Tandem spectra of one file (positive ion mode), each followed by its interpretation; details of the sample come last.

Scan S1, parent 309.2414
93.0699|100 (C7H9+); 277.2158|99; 81.0700|83 (C6H9+); 95.0855|74 (C7H11+); 309.2454|71 (precursor); 121.1011|66 (C9H13+); 107.0855|59 (C8H11+); 79.0544|54 (C6H7+); 105.0699|53 (C8H9+); 109.1012|50 (C8H13+); 133.1011|47 (C10H13+); 119.0855|45 (C9H11+); 91.0542|43 (C7H7+); 95.0491|39 (C6H7O+); 97.0648|37 (C6H9O+); 147.1168|31 (C11H15+); 135.1168|28 (C10H15+); 145.1011|28 (C11H13+)
Call: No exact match. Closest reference: FA 18:2;O ([M+H]+ 297.2424), shifted by +12.0000 (+C). Ion C19H33O3+, neutral C19H32O3. The link is tentative. Eluted at 12.5 min.

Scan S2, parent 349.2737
349.2734|100 (precursor); 179.1430|95 (C12H19O+); 87.0805|61 (C5H11O+); 85.0649|51 (C5H9O+); 119.0855|46 (C9H11+); 81.0700|45 (C6H9+); 93.0699|43 (C7H9+); 105.0698|41 (C8H9+); 95.0855|40 (C7H11+); 91.0542|38 (C7H7+); 219.1743|35 (C15H23O+); 123.0803|34 (C8H11O+); 133.1011|33 (C10H13+); 79.0544|32 (C6H7+); 109.0648|30 (C7H9O+); 107.0854|29 (C8H11+); 121.1011|29 (C9H13+); 135.1167|27 (C10H15+)
Call: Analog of FA 20:5 ethyl ester; mass difference +18.0106, +H2O. That gives C22H37O3+. Treat the relationship as a lead only. Eluted at 13.0 min.

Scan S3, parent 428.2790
410.2692|100 (C26H36NO3+); 121.0648|91 (C8H9O+); 258.1851|44 (C17H24NO+); 428.2800|36 (precursor); 97.1012|26 (C7H13+); 125.0961|22 (C8H13O+); 93.0699|17 (C7H9+); 284.1641|13 (C18H22NO2+); 107.0855|12 (C8H11+); 79.0545|12 (C6H7+); 164.1071|10 (C10H14NO+); 91.0542|10 (C7H7+); 189.1120|9 (C9H17O4+); 83.0857|8 (C6H11+); 81.0700|7 (C6H9+); 290.2115|7 (C18H28NO2+); 138.1278|6 (C9H16N+); 103.0541|6 (C8H7+)
Call: Ion formula C26H38NO4+; adduct and structure open. (p = 1.00). Eluted at 12.6 min.

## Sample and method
Source: Solanum lycopersicum
MS platform: Q Exactive
Method: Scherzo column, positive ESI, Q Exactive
Extract: methanol-water (1:1)
Time: 1 days post planting
Material: Seedling
Title: Tomato Endophyte Positive Mode
